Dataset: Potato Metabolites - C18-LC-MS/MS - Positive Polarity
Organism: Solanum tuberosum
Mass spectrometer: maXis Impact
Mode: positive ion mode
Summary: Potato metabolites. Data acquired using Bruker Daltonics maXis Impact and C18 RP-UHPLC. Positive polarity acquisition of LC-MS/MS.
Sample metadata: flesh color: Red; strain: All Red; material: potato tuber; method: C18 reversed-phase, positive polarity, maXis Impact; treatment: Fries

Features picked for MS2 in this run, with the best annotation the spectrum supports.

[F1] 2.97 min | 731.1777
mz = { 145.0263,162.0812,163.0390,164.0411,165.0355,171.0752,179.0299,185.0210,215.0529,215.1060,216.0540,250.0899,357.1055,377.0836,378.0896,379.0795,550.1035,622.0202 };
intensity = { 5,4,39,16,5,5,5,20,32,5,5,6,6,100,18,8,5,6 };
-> Composition C32H36NaO18+; not identified further.
Peak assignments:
357.1055 C12H21O12+
215.1060 C14H15O2+
215.0529 C7H12NaO6+
185.0210 C9H6NaO3+
163.0390 C9H7O3+
145.0263 C7H6NaO2+

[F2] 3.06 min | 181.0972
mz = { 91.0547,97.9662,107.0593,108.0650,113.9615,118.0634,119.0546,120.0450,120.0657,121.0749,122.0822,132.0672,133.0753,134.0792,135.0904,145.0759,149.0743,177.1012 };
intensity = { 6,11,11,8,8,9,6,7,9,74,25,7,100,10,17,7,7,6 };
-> Composition C9H13N2O2+; not identified further.
Peak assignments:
145.0759 C9H9N2+ (2 H2O lost)
135.0904 C8H11N2+ (CH2O2 lost)
133.0753 C8H9N2+ (CH4O2 lost)
121.0749 C7H9N2+ (C2H4O2 lost)
120.0450 C7H6NO+ (C2H7NO lost)
107.0593 C6H7N2+ (C3H6O2 lost)
91.0547 C7H7+ (C2H6N2O2 lost)

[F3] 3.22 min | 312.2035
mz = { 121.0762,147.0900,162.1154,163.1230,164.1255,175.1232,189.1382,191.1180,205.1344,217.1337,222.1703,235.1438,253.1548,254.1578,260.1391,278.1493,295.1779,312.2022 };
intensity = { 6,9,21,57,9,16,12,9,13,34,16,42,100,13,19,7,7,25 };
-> Tentative composition C14H26N5O3+.
Peak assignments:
312.2022 C14H26N5O3+ precursor
295.1779 C14H23N4O3+ (NH3 lost)
253.1548 C13H21N2O3+ (CH5N3 lost)
235.1438 C13H19N2O2+ (CH7N3O lost)
222.1703 C11H20N5+ (C3H6O3 lost)
217.1337 C13H17N2O+ (CH9N3O2 lost)
205.1344 C12H17N2O+ (C2H9N3O2 lost)
191.1180 C11H15N2O+ (C3H11N3O2 lost)
189.1382 C12H17N2+ (C2H9N3O3 lost)
175.1232 C11H15N2+ (C3H11N3O3 lost)
163.1230 C10H15N2+ (C4H11N3O3 lost)
162.1154 C10H14N2+•
121.0762 C7H9N2+ (C7H17N3O3 lost)

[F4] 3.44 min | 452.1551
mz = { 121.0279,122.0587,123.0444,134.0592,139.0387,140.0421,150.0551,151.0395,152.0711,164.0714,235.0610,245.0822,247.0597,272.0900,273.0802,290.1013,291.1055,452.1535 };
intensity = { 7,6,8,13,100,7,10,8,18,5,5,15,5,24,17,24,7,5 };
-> Composition C21H26NO10+; not identified further. Likely class: Flavonoids.
Peak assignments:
452.1535 C21H26NO10+ precursor
290.1013 C15H16NO5+ (C6H10O5 lost)
273.0802 C8H17O10+ (C13H9N lost)
272.0900 C15H14NO4+ (C6H12O6 lost)
247.0597 C13H11O5+
245.0822 C14H13O4+
235.0610 C12H11O5+
164.0714 C9H10NO2+
152.0711 C8H10NO2+
151.0395 C8H7O3+
150.0551 C8H8NO2+
139.0387 C7H7O3+
134.0592 C8H8NO+
123.0444 C7H7O2+
121.0279 C7H5O2+

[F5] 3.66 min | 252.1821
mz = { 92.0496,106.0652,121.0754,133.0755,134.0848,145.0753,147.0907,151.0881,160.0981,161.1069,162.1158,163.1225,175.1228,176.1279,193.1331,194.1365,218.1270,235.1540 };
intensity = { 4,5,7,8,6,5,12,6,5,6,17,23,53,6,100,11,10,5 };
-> Ion C12H22N5O+, likely [M+H]+ of C12H21N5O; structure open.
Peak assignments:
235.1540 C12H19N4O+ (NH3 lost)
193.1331 C11H17N2O+ (CH5N3 lost)
175.1228 C11H15N2+ (CH7N3O lost)
163.1225 C10H15N2+ (C2H7N3O lost)
162.1158 C10H14N2+•
161.1069 C10H13N2+ (C2H9N3O lost)
147.0907 C9H11N2+ (C3H11N3O lost)
145.0753 C9H9N2+ (C3H13N3O lost)
133.0755 C8H9N2+ (C4H13N3O lost)
121.0754 C7H9N2+ (C5H13N3O lost)
106.0652 C7H8N+ (C5H14N4O lost)
92.0496 C6H6N+ (C6H16N4O lost)

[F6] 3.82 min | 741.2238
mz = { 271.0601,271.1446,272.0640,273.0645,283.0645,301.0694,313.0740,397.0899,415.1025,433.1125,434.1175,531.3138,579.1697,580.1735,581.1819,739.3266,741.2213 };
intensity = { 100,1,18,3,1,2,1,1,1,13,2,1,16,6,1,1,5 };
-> Composition C33H41O19+; not identified further. Likely class: Flavonoids.
Peak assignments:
741.2213 C33H41O19+ precursor
579.1697 C27H31O14+ (C6H10O5 lost)
433.1125 C21H21O10+
271.0601 C15H11O5+
Chance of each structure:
Pelargonidin 3-robinobioside-5-glucoside, CC1OC(OCC2OC(Oc3cc4c(OC5OC(CO)C(O)C(O)C5O)cc(O)cc4[o+]c3-c3ccc(O)cc3)C(O)C(O)C2O)C(O)C(O)C1O as [M]+ 0.15
CC1OC(OC2C(Oc3cc(O)c4c(=O)cc(-c5ccc(OC6OC(CO)C(O)C(O)C6O)cc5)oc4c3)OC(CO)C(O)C2O)C(O)C(O)C1O as [M+H]+ 0.06
CC1OC(OCC2OC(Oc3cc4c(O)cc(OC5OC(CO)C(O)C(O)C5O)cc4[o+]c3-c3ccc(O)cc3)C(O)C(O)C2O)C(O)C(O)C1O as [M]+ 0.03
none of these 0.76

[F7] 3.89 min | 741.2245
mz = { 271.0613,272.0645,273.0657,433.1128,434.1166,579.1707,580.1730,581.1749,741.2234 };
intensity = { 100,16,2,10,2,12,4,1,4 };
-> Composition C33H41O19+; not identified further. Likely class: Flavonoids.
Peak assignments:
741.2234 C33H41O19+ precursor
579.1707 C27H31O14+ (C6H10O5 lost)
433.1128 C21H21O10+
271.0613 C15H11O5+
Chance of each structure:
Pelargonidin 3-robinobioside-5-glucoside, CC1OC(OCC2OC(Oc3cc4c(OC5OC(CO)C(O)C(O)C5O)cc(O)cc4[o+]c3-c3ccc(O)cc3)C(O)C(O)C2O)C(O)C(O)C1O as [M]+ 0.15
CC1OC(OC2C(Oc3cc(O)c4c(=O)cc(-c5ccc(OC6OC(CO)C(O)C(O)C6O)cc5)oc4c3)OC(CO)C(O)C2O)C(O)C(O)C1O as [M+H]+ 0.06
CC1OC(OCC2OC(Oc3cc4c(O)cc(OC5OC(CO)C(O)C(O)C5O)cc4[o+]c3-c3ccc(O)cc3)C(O)C(O)C2O)C(O)C(O)C1O as [M]+ 0.03
none of these 0.76

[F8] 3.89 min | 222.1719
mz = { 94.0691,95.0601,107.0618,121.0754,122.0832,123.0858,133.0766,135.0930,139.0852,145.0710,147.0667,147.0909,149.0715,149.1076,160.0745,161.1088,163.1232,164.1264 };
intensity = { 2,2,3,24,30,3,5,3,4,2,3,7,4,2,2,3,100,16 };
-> Ion C11H20N5+, likely [M+H]+ of C11H19N5; structure open.
Peak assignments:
163.1232 C10H15N2+ (CH5N3 lost)
147.0909 C9H11N2+ (C2H9N3 lost)
133.0766 C8H9N2+ (C3H11N3 lost)
122.0832 C7H10N2+•
121.0754 C7H9N2+ (C4H11N3 lost)

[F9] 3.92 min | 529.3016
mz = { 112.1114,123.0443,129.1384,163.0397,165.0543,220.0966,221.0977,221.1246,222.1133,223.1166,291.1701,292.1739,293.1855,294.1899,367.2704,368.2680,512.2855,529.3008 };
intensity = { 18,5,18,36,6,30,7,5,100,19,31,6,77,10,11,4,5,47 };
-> Ion C28H41N4O6+, likely [M+H]+ of C28H40N4O6; structure open. Likely class: Phenols.
Peak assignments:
529.3008 C28H41N4O6+ precursor
368.2680 C23H34N3O+ (C5H7NO5 lost)
367.2704 C19H35N4O3+ (C9H6O3 lost)
293.1855 C16H25N2O3+
291.1701 C16H23N2O3+
222.1133 C12H16NO3+
221.1246 C7H17N4O4+
220.0966 C12H14NO3+
165.0543 C9H9O3+
163.0397 C9H7O3+
129.1384 C7H17N2+
123.0443 C7H7O2+
112.1114 C7H14N+

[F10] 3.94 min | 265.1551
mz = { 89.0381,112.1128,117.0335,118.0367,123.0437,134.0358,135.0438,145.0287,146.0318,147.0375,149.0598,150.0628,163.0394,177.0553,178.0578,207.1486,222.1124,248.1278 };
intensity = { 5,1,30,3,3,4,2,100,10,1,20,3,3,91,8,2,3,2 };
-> Neutral formula C14H20N2O3 ([M+H]+); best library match Feruloylputrescine, SMILES c1(C=CC(=O)NCCCCN)ccc(O)c(OC)c1.
Peak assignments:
248.1278 C14H18NO3+ (NH3 lost)
177.0553 C10H9O3+ feruloyl acylium
149.0598 C9H9O2+ from *C=Cc1ccc(O)c(OC)c1
145.0287 C9H5O2+ (C5H16N2O lost)
135.0438 C8H7O2+ (C6H14N2O lost)
117.0335 C8H5O+ (C6H16N2O2 lost)
89.0381 C7H5+ (C7H16N2O3 lost)

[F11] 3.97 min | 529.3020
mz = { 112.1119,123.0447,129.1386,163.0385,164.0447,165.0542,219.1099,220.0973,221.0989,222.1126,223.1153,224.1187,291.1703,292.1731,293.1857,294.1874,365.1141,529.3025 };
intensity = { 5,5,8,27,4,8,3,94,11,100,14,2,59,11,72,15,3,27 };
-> Ion C28H41N4O6+, likely [M+H]+ of C28H40N4O6; structure open.
Peak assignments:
529.3025 C28H41N4O6+ precursor
293.1857 C16H25N2O3+
291.1703 C16H23N2O3+
222.1126 C12H16NO3+
220.0973 C12H14NO3+
165.0542 C9H9O3+
163.0385 C9H7O3+
129.1386 C7H17N2+
123.0447 C7H7O2+
112.1119 C7H14N+

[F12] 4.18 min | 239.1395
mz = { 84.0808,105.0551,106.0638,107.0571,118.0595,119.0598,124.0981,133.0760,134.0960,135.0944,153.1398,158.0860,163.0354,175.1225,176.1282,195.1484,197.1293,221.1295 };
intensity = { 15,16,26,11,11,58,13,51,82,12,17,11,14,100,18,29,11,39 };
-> Tentative composition C12H19N2O3+.
Peak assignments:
221.1295 C12H17N2O2+ (H2O lost)
197.1293 C10H17N2O2+ (C2H2O lost)
195.1484 C11H19N2O+ (CO2 lost)
175.1225 C11H15N2+ (CH2O2 + H2O lost)
153.1398 C9H17N2+ (C3H2O3 lost)
134.0960 C9H12N+ (C3H7NO3 lost)
133.0760 C8H9N2+ (C4H10O3 lost)
119.0598 C7H7N2+ (C5H12O3 lost)
105.0551 C4H9O3+ (C8H10N2 lost)
84.0808 C5H10N+ (C7H9NO3 lost)

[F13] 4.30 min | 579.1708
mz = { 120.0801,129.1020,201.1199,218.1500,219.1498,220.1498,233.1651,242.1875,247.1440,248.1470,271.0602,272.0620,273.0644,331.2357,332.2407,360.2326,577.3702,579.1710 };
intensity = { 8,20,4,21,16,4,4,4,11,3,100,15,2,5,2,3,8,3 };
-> No annotation.

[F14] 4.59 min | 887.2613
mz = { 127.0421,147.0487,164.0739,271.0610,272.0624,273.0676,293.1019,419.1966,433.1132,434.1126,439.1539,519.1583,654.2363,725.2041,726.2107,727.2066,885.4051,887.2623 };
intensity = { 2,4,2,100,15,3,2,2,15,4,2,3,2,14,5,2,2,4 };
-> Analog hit: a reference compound | COc1cc(-c2[o+]c3cccc(OC4OC(CO)C(O)C(O)C4O)c3cc2OC2OC(COC3OC(C)C(OC(=O)C=Cc4ccc(O)cc4)C(O)C3O)C(O)C(O)C2O)cc(O)c1O | [M]+ | delta -30.0106 | -CH2O. That gives C42H47O21+. The formula is firmer than the structure.
Peak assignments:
887.2623 C42H47O21+ precursor
725.2041 C36H37O16+ (C6H10O5 lost)
433.1132 C21H21O10+
293.1019 C15H17O6+
271.0610 C15H11O5+

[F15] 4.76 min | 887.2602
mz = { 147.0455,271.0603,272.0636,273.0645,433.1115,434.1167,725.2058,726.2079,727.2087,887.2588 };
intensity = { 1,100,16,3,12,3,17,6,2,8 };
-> Ion C42H47O21+, likely [M]+ of C42H47O21; structure open.
Peak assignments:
887.2588 C42H47O21+ precursor
725.2058 C36H37O16+ (C6H10O5 lost)
433.1115 C21H21O10+
271.0603 C15H11O5+
Chance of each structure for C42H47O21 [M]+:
Pelargonidin 3-(4'''-p-coumarylrutinoside)-5-glucoside, CC1OC(OCC2OC(Oc3cc4c(OC5OC(CO)C(O)C(O)C5O)cc(O)cc4[o+]c3-c3ccc(O)cc3)C(O)C(O)C2O)C(O)C(O)C1OC(=O)C=Cc1ccc(O)cc1 0.46
none of these 0.54

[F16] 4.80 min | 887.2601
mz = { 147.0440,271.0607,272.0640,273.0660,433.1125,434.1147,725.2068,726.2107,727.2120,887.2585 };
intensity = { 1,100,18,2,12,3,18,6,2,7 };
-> Ion C42H47O21+, likely [M]+ of C42H47O21; structure open.
Peak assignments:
887.2585 C42H47O21+ precursor
725.2068 C36H37O16+ (C6H10O5 lost)
433.1125 C21H21O10+
271.0607 C15H11O5+
Chance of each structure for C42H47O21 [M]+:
Pelargonidin 3-(4'''-p-coumarylrutinoside)-5-glucoside, CC1OC(OCC2OC(Oc3cc4c(OC5OC(CO)C(O)C(O)C5O)cc(O)cc4[o+]c3-c3ccc(O)cc3)C(O)C(O)C2O)C(O)C(O)C1OC(=O)C=Cc1ccc(O)cc1 0.46
none of these 0.54

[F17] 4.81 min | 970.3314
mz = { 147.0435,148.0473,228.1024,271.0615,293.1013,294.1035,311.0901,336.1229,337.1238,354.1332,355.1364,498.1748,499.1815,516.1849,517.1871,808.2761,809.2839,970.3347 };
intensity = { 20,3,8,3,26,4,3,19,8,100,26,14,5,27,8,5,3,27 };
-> Unknown.

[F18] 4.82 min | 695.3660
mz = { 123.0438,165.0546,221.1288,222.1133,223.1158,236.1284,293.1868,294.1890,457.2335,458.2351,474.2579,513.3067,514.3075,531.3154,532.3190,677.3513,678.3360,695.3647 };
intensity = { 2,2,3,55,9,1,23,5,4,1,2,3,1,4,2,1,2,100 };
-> Ion C37H51N4O9+, likely [M+H]+ of C37H50N4O9; structure open.
Peak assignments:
695.3647 C37H51N4O9+ precursor
474.2579 C25H36N3O6+
457.2335 C25H33N2O6+
293.1868 C16H25N2O3+
222.1133 C12H16NO3+
221.1288 C12H17N2O2+
Chance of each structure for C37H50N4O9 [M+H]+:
NCCCN(CCCCN(CCCNC(=O)CCc1ccc(O)c(O)c1)C(=O)CCc1ccc(O)c(O)c1)C(=O)CCc1ccc(O)c(O)c1 0.19
O=C(CCc1ccc(O)c(O)c1)NCCCNCCCCN(CCCNC(=O)CCc1ccc(O)c(O)c1)C(=O)CCc1ccc(O)c(O)c1 (in silico) 0.19
none of these 0.62

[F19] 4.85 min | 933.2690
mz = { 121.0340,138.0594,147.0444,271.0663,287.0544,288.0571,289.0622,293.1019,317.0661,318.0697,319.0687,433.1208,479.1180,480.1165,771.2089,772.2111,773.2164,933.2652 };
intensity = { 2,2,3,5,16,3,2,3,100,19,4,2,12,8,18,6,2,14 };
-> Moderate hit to Petunidin-3-coumaroyl rutinoside-5-glucoside, COc1cc(-c2[o+]c3cc(O)cc(OC4OC(CO)C(O)C(O)C4O)c3cc2OC2OC(COC3OC(C)C(OC(=O)C=Cc4ccc(O)cc4)C(O)C3O)C(O)C(O)C2O)cc(O)c1O; C43H49O23 as [M]+. The formula is firmer than the structure. Belongs to Flavonoids.
Peak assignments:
933.2652 C43H49O23+ precursor
771.2089 C37H39O18+ (C6H10O5 lost)
479.1180 C22H23O12+
317.0661 C16H13O7+

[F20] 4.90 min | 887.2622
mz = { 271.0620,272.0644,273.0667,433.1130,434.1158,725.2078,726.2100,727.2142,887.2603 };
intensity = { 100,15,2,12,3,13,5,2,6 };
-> Ion C42H47O21+, likely [M]+ of C42H47O21; structure open.
Peak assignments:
887.2603 C42H47O21+ precursor
725.2078 C36H37O16+ (C6H10O5 lost)
433.1130 C21H21O10+
271.0620 C15H11O5+
Chance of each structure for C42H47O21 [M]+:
Pelargonidin 3-(4'''-p-coumarylrutinoside)-5-glucoside, CC1OC(OCC2OC(Oc3cc4c(OC5OC(CO)C(O)C(O)C5O)cc(O)cc4[o+]c3-c3ccc(O)cc3)C(O)C(O)C2O)C(O)C(O)C1OC(=O)C=Cc1ccc(O)cc1 0.46
none of these 0.54

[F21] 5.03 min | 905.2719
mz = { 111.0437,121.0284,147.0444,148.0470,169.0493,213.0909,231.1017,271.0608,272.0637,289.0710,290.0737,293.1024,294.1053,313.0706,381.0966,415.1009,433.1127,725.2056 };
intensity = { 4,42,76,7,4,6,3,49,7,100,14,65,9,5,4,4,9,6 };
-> Ion C42H49O22+, likely [M+H]+ of C42H48O22; structure open.
Peak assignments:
725.2056 C36H37O16+ (C6H12O6 lost)
433.1127 C21H21O10+
381.0966 C21H17O7+
313.0706 C17H13O6+
293.1024 C15H17O6+
289.0710 C15H13O6+
271.0608 C15H11O5+
213.0909 C14H13O2+
147.0444 C9H7O2+
121.0284 C7H5O2+
Chance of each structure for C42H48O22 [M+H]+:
CC1OC(OCC2OC(OC3=C(c4ccc(O)c(O)c4)OC4=CC(O)C=C(OC5OC(CO)C(O)C(O)C5O)C4=C3)C(O)C(O)C2O)C(O)C(O)C1OC(=O)C=Cc1ccc(O)cc1 (in silico) 0.13
none of these 0.87

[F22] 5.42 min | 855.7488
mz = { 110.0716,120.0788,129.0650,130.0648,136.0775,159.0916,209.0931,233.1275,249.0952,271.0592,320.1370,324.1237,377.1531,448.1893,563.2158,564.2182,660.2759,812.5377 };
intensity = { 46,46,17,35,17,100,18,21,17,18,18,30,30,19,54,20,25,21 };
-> Unassigned.

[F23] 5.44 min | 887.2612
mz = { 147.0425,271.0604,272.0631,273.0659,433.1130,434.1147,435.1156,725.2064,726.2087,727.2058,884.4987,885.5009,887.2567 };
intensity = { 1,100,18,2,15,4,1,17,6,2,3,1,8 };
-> Ion C42H47O21+, likely [M]+ of C42H47O21; structure open.
Peak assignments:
887.2567 C42H47O21+ precursor
725.2064 C36H37O16+ (C6H10O5 lost)
433.1130 C21H21O10+
271.0604 C15H11O5+
Chance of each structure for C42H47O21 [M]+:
Pelargonidin 3-(4'''-p-coumarylrutinoside)-5-glucoside, CC1OC(OCC2OC(Oc3cc4c(OC5OC(CO)C(O)C(O)C5O)cc(O)cc4[o+]c3-c3ccc(O)cc3)C(O)C(O)C2O)C(O)C(O)C1OC(=O)C=Cc1ccc(O)cc1 0.46
none of these 0.54

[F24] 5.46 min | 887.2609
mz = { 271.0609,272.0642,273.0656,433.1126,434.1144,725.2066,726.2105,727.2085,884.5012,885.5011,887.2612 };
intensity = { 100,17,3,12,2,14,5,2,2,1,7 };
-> Ion C42H47O21+, likely [M]+ of C42H47O21; structure open.
Peak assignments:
887.2612 C42H47O21+ precursor
725.2066 C36H37O16+ (C6H10O5 lost)
433.1126 C21H21O10+
271.0609 C15H11O5+
Chance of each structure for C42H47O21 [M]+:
Pelargonidin 3-(4'''-p-coumarylrutinoside)-5-glucoside, CC1OC(OCC2OC(Oc3cc4c(OC5OC(CO)C(O)C(O)C5O)cc(O)cc4[o+]c3-c3ccc(O)cc3)C(O)C(O)C2O)C(O)C(O)C1OC(=O)C=Cc1ccc(O)cc1 0.46
none of these 0.54

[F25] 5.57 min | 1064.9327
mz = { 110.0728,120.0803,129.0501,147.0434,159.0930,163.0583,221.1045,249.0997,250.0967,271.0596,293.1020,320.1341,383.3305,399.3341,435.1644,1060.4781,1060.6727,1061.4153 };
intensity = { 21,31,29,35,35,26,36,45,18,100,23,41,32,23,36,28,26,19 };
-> Not annotated.

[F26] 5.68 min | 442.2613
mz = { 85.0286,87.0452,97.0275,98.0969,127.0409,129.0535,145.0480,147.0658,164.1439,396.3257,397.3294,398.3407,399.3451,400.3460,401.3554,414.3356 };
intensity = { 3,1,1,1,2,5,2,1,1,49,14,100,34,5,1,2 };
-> No confident match or formula.

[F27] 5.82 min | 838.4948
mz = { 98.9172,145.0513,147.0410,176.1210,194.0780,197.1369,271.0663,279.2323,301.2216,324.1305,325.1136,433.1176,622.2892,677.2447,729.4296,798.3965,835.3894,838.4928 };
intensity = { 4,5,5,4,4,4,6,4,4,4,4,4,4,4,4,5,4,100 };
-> No annotation.

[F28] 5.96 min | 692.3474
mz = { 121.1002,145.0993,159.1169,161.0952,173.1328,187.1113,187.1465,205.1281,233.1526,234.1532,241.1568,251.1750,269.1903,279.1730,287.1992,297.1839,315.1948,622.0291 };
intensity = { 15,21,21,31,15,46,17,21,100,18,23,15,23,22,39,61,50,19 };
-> Ion C32H54NO15+, likely [M+NH4]+ of C32H50O15; structure open. Likely class: Prenol lipids.
Peak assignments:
315.1948 C20H27O3+
297.1839 C20H25O2+
287.1992 C19H27O2+
279.1730 C20H23O+
269.1903 C19H25O+
241.1568 C17H21O+
233.1526 C15H21O2+
187.1113 C13H15O+
173.1328 C13H17+
161.0952 C11H13O+
159.1169 C12H15+
121.1002 C9H13+

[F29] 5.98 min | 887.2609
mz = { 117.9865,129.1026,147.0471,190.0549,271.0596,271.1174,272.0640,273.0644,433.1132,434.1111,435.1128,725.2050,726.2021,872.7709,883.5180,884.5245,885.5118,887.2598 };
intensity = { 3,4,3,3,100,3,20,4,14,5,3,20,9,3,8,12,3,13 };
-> Level 3: related to the [M]+ ion of a known compound, COc1cc(-c2[o+]c3cccc(OC4OC(CO)C(O)C(O)C4O)c3cc2OC2OC(COC3OC(C)C(OC(=O)C=Cc4ccc(O)cc4)C(O)C3O)C(O)C(O)C2O)cc(O)c1O, with -CH2O (-30.0106 Da). Ion formula C42H47O21+. The scaffold is a hypothesis.
Peak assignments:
887.2598 C42H47O21+ precursor
725.2050 C36H37O16+ (C6H10O5 lost)
435.1128 C17H23O13+
433.1132 C21H21O10+
271.0596 C15H11O5+
